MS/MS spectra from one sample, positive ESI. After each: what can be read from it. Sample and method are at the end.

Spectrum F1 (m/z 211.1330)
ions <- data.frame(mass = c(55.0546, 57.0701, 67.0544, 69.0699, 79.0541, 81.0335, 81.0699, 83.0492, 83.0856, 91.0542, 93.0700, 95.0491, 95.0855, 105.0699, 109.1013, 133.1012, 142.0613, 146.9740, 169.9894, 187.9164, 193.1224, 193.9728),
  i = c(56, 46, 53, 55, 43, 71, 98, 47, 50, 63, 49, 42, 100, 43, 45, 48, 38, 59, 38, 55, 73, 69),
  assignment = c("C4H7+", "C4H9+", "C5H7+", "C5H9+", "C6H7+", "C5H5O+", "C6H9+", "C5H7O+", "C6H11+", "C7H7+", "C7H9+", "C6H7O+", "C7H11+", "C8H9+", "C8H13+", "C10H13+ (C2H6O3 lost)", NA, NA, NA, NA, "C12H17O2+ (H2O lost)", NA))
-> Ion formula C12H19O3+; adduct and structure open. Confidence 1.00. It comes off at 6.7 min.

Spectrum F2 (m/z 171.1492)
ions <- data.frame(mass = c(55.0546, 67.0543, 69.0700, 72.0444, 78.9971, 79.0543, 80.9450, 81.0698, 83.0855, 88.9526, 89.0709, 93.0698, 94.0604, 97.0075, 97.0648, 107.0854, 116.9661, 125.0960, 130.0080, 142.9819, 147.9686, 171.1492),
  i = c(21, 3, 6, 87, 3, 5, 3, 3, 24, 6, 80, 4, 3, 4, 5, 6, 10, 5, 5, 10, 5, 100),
  assignment = c("C4H7+", NA, "C5H9+", "C3H6NO+ (C6H13N lost)", NA, "C6H7+ (C3H12N2O lost)", NA, NA, "C6H11+ (C3H8N2O lost)", NA, "C3H9N2O+ (C6H10 lost)", "C7H9+ (C2H10N2O lost)", NA, NA, "C6H9O+ (C3H10N2 lost)", "C8H11+ (CH8N2O lost)", NA, "C8H13O+ (CH6N2 lost)", NA, NA, NA, "C9H19N2O+ precursor"))
-> C9H19N2O+; most likely C9H18N2O as [M+H]+. No structure assigned. Confidence 0.90. It comes off at 6.8 min.
Candidates for C9H18N2O [M+H]+, with the chance of each: 3-Cyclohexyl-1,1-dimethylurea, CN(C)C(=O)NC1CCCCC1 0.24; not listed 0.76

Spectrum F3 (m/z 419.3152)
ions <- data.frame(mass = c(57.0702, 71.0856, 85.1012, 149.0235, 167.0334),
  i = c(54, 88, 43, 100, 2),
  assignment = c("C4H9+", "C5H11+", "C6H13+", "C8H5O3+", NA))
-> Formula C26H42O4 ([M+H]+), rings plus double bonds: 6. No structure assigned. It comes off at 6.8 min.

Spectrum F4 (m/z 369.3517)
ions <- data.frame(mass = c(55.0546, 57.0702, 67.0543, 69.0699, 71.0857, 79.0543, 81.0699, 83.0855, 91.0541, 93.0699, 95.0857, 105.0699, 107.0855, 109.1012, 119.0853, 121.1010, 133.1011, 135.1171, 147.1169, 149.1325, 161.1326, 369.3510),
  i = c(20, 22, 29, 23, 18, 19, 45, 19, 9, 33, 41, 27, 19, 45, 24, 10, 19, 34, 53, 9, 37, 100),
  assignment = c("C4H7+", "C4H9+", "C5H7+", "C5H9+", "C5H11+", "C6H7+", "C6H9+", "C6H11+", "C7H7+", "C7H9+", "C7H11+", "C8H9+", "C8H11+", "C8H13+", "C9H11+", "C9H13+", "C10H13+", "C10H15+", "C11H15+", "C11H17+", "C12H17+", "C27H45+ precursor"))
-> Ion formula C27H45+; adduct and structure open. Class: Steroids and steroid derivatives. Confidence 1.00. It comes off at 6.9 min.

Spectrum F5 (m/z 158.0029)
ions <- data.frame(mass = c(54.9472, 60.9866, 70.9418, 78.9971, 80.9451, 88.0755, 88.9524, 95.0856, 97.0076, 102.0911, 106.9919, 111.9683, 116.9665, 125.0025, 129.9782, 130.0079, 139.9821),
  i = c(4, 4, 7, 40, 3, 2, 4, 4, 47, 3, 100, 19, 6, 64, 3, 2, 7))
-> Unknown. It comes off at 6.9 min.

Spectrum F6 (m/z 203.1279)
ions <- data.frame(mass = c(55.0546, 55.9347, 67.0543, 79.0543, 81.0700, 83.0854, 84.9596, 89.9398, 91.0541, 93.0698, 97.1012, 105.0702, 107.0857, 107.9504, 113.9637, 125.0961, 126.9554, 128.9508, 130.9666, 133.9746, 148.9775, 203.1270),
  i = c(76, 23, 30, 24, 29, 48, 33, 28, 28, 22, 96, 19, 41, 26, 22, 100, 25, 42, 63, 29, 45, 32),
  assignment = c("C4H7+", NA, "C5H7+", "C6H7+", "C6H9+", "C6H11+", NA, NA, "C7H7+", "C7H9+", "C7H13+", "C8H9+ (C2H10O4 lost)", "C8H11+ (C2H8O4 lost)", NA, NA, "C8H13O+ (C2H6O3 lost)", NA, NA, NA, NA, NA, "C10H19O4+ precursor"))
-> C10H19O4+; most likely C10H18O4 as [M+H]+. No structure assigned. Confidence 0.95. It comes off at 6.9 min.
Candidates for C10H18O4 [M+H]+, with the chance of each: COC(=O)CCCCCCCC(=O)O 0.38; Sebacic acid, O=C(O)CCCCCCCCC(=O)O 0.21; not listed 0.41

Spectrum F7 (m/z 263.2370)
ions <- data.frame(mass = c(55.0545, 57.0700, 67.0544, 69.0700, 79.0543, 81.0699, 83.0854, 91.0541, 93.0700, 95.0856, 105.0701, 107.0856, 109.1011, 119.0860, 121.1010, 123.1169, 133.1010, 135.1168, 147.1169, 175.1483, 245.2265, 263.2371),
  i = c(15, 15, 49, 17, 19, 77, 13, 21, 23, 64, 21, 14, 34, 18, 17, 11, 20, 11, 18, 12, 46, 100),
  assignment = c("C4H7+", "C4H9+", "C5H7+", "C5H9+", "C6H7+", "C6H9+", "C6H11+", "C7H7+", "C7H9+", "C7H11+", "C8H9+", "C8H11+", "C8H13+", "C9H11+", "C9H13+", "C9H15+", "C10H13+", "C10H15+", "C11H15+", "C13H19+ (C5H12O lost)", "C18H29+ (H2O lost)", "C18H31O+ precursor"))
-> Ion formula C18H31O+; adduct and structure open. Class: Fatty Acyls. Confidence 1.00. It comes off at 6.8 min.

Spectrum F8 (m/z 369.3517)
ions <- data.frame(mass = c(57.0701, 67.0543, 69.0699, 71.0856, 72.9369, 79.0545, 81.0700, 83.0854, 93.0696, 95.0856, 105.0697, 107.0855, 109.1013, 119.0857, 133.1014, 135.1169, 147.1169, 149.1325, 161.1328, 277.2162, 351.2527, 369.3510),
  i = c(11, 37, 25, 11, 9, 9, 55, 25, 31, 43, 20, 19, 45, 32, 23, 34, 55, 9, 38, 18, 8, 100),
  assignment = c("C4H9+", "C5H7+", "C5H9+", "C5H11+", NA, "C6H7+", "C6H9+", "C6H11+", "C7H9+", "C7H11+", "C8H9+", "C8H11+", "C8H13+", "C9H11+", "C10H13+", "C10H15+", "C11H15+", "C11H17+", "C12H17+", NA, NA, "C27H45+ precursor"))
-> Ion formula C27H45+; adduct and structure open. Class: Steroids and steroid derivatives. Confidence 1.00. It comes off at 6.7 min.

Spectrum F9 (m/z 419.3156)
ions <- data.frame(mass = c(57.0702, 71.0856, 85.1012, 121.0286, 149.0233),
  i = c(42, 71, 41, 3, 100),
  assignment = c("C4H9+", "C5H11+", "C6H13+", NA, "C8H5O3+"))
-> Best formula C26H42O4 as [M+H]+; not identified further. It comes off at 6.9 min.

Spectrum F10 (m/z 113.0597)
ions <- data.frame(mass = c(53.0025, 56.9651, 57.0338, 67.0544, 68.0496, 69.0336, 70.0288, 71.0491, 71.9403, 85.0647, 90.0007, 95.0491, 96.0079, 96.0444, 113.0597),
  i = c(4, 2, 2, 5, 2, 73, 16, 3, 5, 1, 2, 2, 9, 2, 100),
  assignment = c("C3HO+ (C3H8O lost)", NA, NA, "C5H7+ (CH2O2 lost)", NA, "C4H5O+ (C2H4O lost)", NA, NA, NA, NA, NA, NA, NA, NA, "C6H9O2+ precursor"))
-> Ion formula C6H9O2+; adduct and structure open. Confidence 1.00. It comes off at 6.9 min.
Candidates for C6H10O3 [M+H-H2O]+, with the chance of each: (Hydroxyethyl)methacrylate, C=C(C)C(=O)OCCO 0.33; not listed 0.67

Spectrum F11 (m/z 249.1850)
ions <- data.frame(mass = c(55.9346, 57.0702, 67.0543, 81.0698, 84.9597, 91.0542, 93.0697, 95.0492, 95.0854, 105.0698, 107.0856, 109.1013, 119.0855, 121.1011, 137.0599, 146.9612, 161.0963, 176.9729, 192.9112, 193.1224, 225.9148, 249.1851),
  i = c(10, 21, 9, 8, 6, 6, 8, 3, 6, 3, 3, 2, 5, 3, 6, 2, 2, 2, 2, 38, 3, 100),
  assignment = c(NA, "C4H9+", "C5H7+", "C6H9+", NA, "C7H7+", "C7H9+", "C6H7O+", "C7H11+", "C8H9+", "C8H11+", "C8H13+", "C9H11+", "C9H13+", "C8H9O2+", NA, "C11H13O+ (C5H12O lost)", NA, NA, "C12H17O2+ (C4H8 lost)", NA, "C16H25O2+ precursor"))
-> C16H25O2+; most likely C16H24O2 as [M+H]+. No structure assigned. Confidence 0.92. It comes off at 6.7 min.
Candidates for C16H24O2 [M+H]+, with the chance of each: 3',5'-Bis(tert-butyl)-4'-hydroxyacetophenone, CC(=O)c1cc(C(C)(C)C)c(O)c(C(C)(C)C)c1 0.40; COC=C1C=CC(=O)C(C(C)(C)C)=C1C(C)(C)C 0.04; 3,5-ditert-butyl-4-methylbenzoic acid, Cc1c(C(C)(C)C)cc(C(=O)O)cc1C(C)(C)C 0.04; not listed 0.52

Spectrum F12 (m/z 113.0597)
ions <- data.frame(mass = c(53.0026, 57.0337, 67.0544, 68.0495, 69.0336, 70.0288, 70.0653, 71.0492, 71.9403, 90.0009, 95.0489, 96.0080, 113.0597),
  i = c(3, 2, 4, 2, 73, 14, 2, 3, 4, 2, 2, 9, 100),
  assignment = c(NA, NA, "C5H7+ (CH2O2 lost)", NA, "C4H5O+ (C2H4O lost)", NA, NA, NA, NA, NA, NA, NA, "C6H9O2+ precursor"))
-> Ion formula C6H9O2+; adduct and structure open. Class: Carboxylic acids and derivatives. Confidence 0.99. It comes off at 6.7 min.
Candidates for C6H10O3 [M+H-H2O]+, with the chance of each: (Hydroxyethyl)methacrylate, C=C(C)C(=O)OCCO 0.37; not listed 0.63

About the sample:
Mass spectrometer: Q Exactive
This injection: method: Q Exactive, positive mode, ddMS2; run type: blank
Study: Mice GIMap Oesophagus Positive
Repository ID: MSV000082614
